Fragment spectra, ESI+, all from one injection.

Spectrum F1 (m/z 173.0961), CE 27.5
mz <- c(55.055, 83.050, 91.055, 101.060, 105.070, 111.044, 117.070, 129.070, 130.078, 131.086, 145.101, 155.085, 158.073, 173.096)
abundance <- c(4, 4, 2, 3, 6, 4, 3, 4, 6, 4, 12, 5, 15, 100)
Ion formula C12H13O+; adduct and structure open.
Assigned peaks: 55.055 C4H7+; 83.050 C5H7O+; 91.055 C7H7+; 105.070 C8H9+; 117.070 C9H9+; 129.070 C10H9+; 130.078 C10H10+•; 131.086 C10H11+; 145.101 C11H13+; 155.085 C12H11+; 158.073 C11H10O+•; 173.096 C12H13O+ precursor

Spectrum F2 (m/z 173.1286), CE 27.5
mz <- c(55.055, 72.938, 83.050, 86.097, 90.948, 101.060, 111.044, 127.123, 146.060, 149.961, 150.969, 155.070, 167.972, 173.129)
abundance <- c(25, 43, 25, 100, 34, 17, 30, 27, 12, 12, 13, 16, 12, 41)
C8H17N2O2+; most likely C8H16N2O2 as [M+H]+. No structure assigned. Class: Carboxylic acids and derivatives.
Assigned peaks: 55.055 C4H7+; 83.050 C5H7O+; 86.097 C5H12N+; 101.060 C5H9O2+; 127.123 C7H15N2+; 173.129 C8H17N2O2+ precursor

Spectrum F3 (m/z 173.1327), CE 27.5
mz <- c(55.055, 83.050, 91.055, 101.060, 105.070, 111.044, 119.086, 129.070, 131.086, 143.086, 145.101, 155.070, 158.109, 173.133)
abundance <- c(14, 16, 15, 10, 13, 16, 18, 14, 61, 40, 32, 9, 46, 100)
Ion formula C13H17+; adduct and structure open.
Assigned peaks: 55.055 C4H7+; 91.055 C7H7+; 105.070 C8H9+; 119.086 C9H11+; 129.070 C10H9+; 131.086 C10H11+; 143.086 C11H11+; 145.101 C11H13+; 158.109 C12H14+•; 173.133 C13H17+ precursor

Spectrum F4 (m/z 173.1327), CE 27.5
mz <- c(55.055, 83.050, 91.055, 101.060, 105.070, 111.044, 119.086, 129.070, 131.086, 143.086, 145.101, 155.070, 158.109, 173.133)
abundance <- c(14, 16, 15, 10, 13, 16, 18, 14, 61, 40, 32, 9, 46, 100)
Ion formula C13H17+; adduct and structure open.
Assigned peaks: 55.055 C4H7+; 91.055 C7H7+; 105.070 C8H9+; 119.086 C9H11+; 129.070 C10H9+; 131.086 C10H11+; 143.086 C11H11+; 145.101 C11H13+; 158.109 C12H14+•; 173.133 C13H17+ precursor

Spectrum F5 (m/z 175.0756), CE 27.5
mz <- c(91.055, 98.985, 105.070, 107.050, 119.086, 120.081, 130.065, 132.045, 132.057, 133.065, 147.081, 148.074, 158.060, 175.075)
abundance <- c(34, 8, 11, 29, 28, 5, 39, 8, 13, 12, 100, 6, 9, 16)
Ion formula C11H11O2+; adduct and structure open.
Assigned peaks: 91.055 C7H7+; 105.070 C8H9+; 107.050 C7H7O+; 119.086 C9H11+; 132.057 C9H8O+•; 133.065 C9H9O+; 147.081 C10H11O+; 175.075 C11H11O2+ precursor

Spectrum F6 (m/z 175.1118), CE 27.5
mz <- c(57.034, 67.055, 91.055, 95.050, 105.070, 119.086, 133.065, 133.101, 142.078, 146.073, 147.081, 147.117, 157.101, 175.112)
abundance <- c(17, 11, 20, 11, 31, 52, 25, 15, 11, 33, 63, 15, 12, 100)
Ion formula C12H15O+; adduct and structure open.
Assigned peaks: 57.034 C3H5O+; 67.055 C5H7+; 91.055 C7H7+; 95.050 C6H7O+; 105.070 C8H9+; 119.086 C9H11+; 133.065 C9H9O+; 133.101 C10H13+; 142.078 C11H10+•; 146.073 C10H10O+•; 147.081 C10H11O+; 147.117 C11H15+; 157.101 C12H13+; 175.112 C12H15O+ precursor

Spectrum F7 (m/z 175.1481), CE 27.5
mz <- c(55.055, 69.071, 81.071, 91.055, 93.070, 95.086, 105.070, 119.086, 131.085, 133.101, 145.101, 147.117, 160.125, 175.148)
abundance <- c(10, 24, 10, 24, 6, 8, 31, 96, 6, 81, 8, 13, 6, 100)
Ion formula C13H19+; adduct and structure open.
Structure candidates for C13H20O [M+H-H2O]+, most likely first: 12% 2,5,5-trimethyl-1,3,6,7-tetrahydronaphthalen-2-ol, CC1(O)CC=C2C(=CCCC2(C)C)C1; 3% CC1=CC2=CC(O)CC(C)(C)C2CC1 (in silico); 85% none of these
Assigned peaks: 55.055 C4H7+; 69.071 C5H9+; 81.071 C6H9+; 91.055 C7H7+; 93.070 C7H9+; 95.086 C7H11+; 105.070 C8H9+; 119.086 C9H11+; 131.085 C10H11+; 133.101 C10H13+; 145.101 C11H13+; 147.117 C11H15+; 175.148 C13H19+ precursor

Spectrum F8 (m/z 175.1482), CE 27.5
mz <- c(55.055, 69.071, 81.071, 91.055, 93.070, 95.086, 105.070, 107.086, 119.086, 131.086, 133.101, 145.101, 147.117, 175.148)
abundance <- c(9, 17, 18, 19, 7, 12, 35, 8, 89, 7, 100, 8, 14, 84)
Ion formula C13H19+; adduct and structure open.
Structure candidates for C13H20O [M+H-H2O]+, most likely first: 12% 2,5,5-trimethyl-1,3,6,7-tetrahydronaphthalen-2-ol, CC1(O)CC=C2C(=CCCC2(C)C)C1; 3% CC1=CC2=CC(O)CC(C)(C)C2CC1 (in silico); 85% none of these
Assigned peaks: 55.055 C4H7+; 69.071 C5H9+; 81.071 C6H9+; 91.055 C7H7+; 93.070 C7H9+; 95.086 C7H11+; 105.070 C8H9+; 107.086 C8H11+; 119.086 C9H11+; 131.086 C10H11+; 133.101 C10H13+; 145.101 C11H13+; 147.117 C11H15+; 175.148 C13H19+ precursor

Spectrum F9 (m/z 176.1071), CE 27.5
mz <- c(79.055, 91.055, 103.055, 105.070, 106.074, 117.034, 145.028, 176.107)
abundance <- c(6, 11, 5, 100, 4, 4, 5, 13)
Ion formula C11H14NO+; adduct and structure open.
Assigned peaks: 79.055 C6H7+; 91.055 C7H7+; 103.055 C8H7+; 105.070 C8H9+; 117.034 C8H5O+; 176.107 C11H14NO+ precursor

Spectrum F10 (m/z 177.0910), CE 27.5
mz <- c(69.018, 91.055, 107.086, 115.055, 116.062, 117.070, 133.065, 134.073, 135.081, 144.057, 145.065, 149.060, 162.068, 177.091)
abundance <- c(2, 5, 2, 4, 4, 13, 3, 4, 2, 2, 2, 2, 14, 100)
Ion formula C11H13O2+; adduct and structure open.
Assigned peaks: 91.055 C7H7+; 107.086 C8H11+; 115.055 C9H7+; 116.062 C9H8+•; 117.070 C9H9+; 133.065 C9H9O+; 134.073 C9H10O+•; 135.081 C9H11O+; 144.057 C10H8O+•; 145.065 C10H9O+; 149.060 C9H9O2+; 162.068 C10H10O2+•; 177.091 C11H13O2+ precursor

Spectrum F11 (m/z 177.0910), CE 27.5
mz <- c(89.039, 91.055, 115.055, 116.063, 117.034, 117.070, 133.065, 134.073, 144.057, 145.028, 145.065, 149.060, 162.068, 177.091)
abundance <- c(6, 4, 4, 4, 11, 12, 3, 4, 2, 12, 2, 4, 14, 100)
Ion formula C11H13O2+; adduct and structure open.
Assigned peaks: 89.039 C7H5+; 91.055 C7H7+; 115.055 C9H7+; 116.063 C9H8+•; 117.034 C8H5O+; 117.070 C9H9+; 133.065 C9H9O+; 134.073 C9H10O+•; 144.057 C10H8O+•; 145.065 C10H9O+; 149.060 C9H9O2+; 162.068 C10H10O2+•; 177.091 C11H13O2+ precursor

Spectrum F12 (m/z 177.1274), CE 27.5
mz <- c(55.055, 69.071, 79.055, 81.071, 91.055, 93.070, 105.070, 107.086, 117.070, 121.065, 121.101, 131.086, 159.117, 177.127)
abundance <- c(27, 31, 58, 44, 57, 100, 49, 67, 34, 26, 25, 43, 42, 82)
Ion formula C12H17O+; adduct and structure open.
Assigned peaks: 55.055 C4H7+; 69.071 C5H9+; 79.055 C6H7+; 81.071 C6H9+; 91.055 C7H7+; 93.070 C7H9+; 105.070 C8H9+; 107.086 C8H11+; 117.070 C9H9+; 121.065 C8H9O+; 121.101 C9H13+; 131.086 C10H11+; 159.117 C12H15+; 177.127 C12H17O+ precursor

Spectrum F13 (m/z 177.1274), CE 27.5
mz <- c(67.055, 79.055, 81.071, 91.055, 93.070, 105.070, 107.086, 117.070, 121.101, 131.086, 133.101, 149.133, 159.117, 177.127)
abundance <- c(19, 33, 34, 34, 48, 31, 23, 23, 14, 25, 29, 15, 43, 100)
Ion formula C12H17O+; adduct and structure open.
Assigned peaks: 67.055 C5H7+; 79.055 C6H7+; 81.071 C6H9+; 91.055 C7H7+; 93.070 C7H9+; 105.070 C8H9+; 107.086 C8H11+; 117.070 C9H9+; 121.101 C9H13+; 131.086 C10H11+; 133.101 C10H13+; 149.133 C11H17+; 159.117 C12H15+; 177.127 C12H17O+ precursor

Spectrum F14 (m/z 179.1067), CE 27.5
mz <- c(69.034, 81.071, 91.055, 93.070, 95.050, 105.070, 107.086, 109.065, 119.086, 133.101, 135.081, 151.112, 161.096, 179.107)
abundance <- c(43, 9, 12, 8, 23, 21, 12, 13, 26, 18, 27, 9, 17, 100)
Ion formula C11H15O2+; adduct and structure open.
Assigned peaks: 69.034 C4H5O+; 81.071 C6H9+; 91.055 C7H7+; 93.070 C7H9+; 95.050 C6H7O+; 105.070 C8H9+; 107.086 C8H11+; 109.065 C7H9O+; 119.086 C9H11+; 133.101 C10H13+; 135.081 C9H11O+; 151.112 C10H15O+; 161.096 C11H13O+; 179.107 C11H15O2+ precursor

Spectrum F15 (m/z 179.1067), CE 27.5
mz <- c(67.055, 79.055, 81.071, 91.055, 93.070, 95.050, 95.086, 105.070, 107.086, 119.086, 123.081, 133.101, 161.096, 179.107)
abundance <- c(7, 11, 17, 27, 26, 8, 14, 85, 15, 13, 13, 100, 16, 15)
Ion formula C11H15O2+; adduct and structure open.
Assigned peaks: 67.055 C5H7+; 79.055 C6H7+; 81.071 C6H9+; 91.055 C7H7+; 93.070 C7H9+; 95.050 C6H7O+; 95.086 C7H11+; 105.070 C8H9+; 107.086 C8H11+; 119.086 C9H11+; 123.081 C8H11O+; 133.101 C10H13+; 161.096 C11H13O+; 179.107 C11H15O2+ precursor

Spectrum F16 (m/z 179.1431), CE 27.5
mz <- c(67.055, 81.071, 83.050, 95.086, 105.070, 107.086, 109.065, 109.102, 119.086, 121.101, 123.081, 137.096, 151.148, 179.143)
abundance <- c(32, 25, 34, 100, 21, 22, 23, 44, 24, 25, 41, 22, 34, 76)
Ion formula C12H19O+; adduct and structure open.
Assigned peaks: 67.055 C5H7+; 81.071 C6H9+; 83.050 C5H7O+; 95.086 C7H11+; 105.070 C8H9+; 107.086 C8H11+; 109.065 C7H9O+; 109.102 C8H13+; 119.086 C9H11+; 121.101 C9H13+; 123.081 C8H11O+; 137.096 C9H13O+; 151.148 C11H19+; 179.143 C12H19O+ precursor

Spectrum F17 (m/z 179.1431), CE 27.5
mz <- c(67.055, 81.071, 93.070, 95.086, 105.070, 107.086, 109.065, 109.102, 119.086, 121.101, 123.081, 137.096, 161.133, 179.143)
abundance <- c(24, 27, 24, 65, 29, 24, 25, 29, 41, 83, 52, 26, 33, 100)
Ion formula C12H19O+; adduct and structure open.
Assigned peaks: 67.055 C5H7+; 81.071 C6H9+; 93.070 C7H9+; 95.086 C7H11+; 105.070 C8H9+; 107.086 C8H11+; 109.065 C7H9O+; 109.102 C8H13+; 119.086 C9H11+; 121.101 C9H13+; 123.081 C8H11O+; 137.096 C9H13O+; 161.133 C12H17+; 179.143 C12H19O+ precursor

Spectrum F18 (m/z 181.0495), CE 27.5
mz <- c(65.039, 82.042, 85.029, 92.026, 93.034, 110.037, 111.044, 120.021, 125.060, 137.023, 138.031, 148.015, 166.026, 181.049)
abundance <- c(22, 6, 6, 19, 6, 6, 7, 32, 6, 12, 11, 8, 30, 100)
Ion formula C9H9O4+; adduct and structure open.
Assigned peaks: 65.039 C5H5+; 85.029 C4H5O2+; 92.026 C6H4O+•; 93.034 C6H5O+; 110.037 C6H6O2+•; 111.044 C6H7O2+; 120.021 C7H4O2+•; 125.060 C7H9O2+; 137.023 C7H5O3+; 138.031 C7H6O3+•; 166.026 C8H6O4+•; 181.049 C9H9O4+ precursor

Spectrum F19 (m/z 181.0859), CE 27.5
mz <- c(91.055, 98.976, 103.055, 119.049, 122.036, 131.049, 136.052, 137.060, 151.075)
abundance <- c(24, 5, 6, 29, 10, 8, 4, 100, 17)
Ion formula C10H13O3+; adduct and structure open.
Structure candidates, most likely first: 5% COc1cc(CCC=O)ccc1O as [M+H]+; 5% 1-(4-hydroxy-3-methoxyphenyl)propane-1,3-diol, COc1cc(C(O)CCO)ccc1O as [M+H-H2O]+; 90% none of these
Assigned peaks: 91.055 C7H7+; 103.055 C8H7+; 119.049 C8H7O+; 122.036 C7H6O2+•; 131.049 C9H7O+; 137.060 C8H9O2+; 151.075 C9H11O2+

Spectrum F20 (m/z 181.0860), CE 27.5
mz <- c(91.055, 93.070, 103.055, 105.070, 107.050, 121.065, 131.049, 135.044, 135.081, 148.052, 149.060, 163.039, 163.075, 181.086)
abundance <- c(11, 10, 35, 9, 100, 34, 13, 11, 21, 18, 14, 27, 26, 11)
Ion formula C10H13O3+; adduct and structure open.
Assigned peaks: 91.055 C7H7+; 93.070 C7H9+; 103.055 C8H7+; 105.070 C8H9+; 107.050 C7H7O+; 121.065 C8H9O+; 131.049 C9H7O+; 135.044 C8H7O2+; 135.081 C9H11O+; 148.052 C9H8O2+•; 149.060 C9H9O2+; 163.075 C10H11O2+; 181.086 C10H13O3+ precursor

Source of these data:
Source given for the study: Schisandra chinensis
MS platform: Q Exactive
Project: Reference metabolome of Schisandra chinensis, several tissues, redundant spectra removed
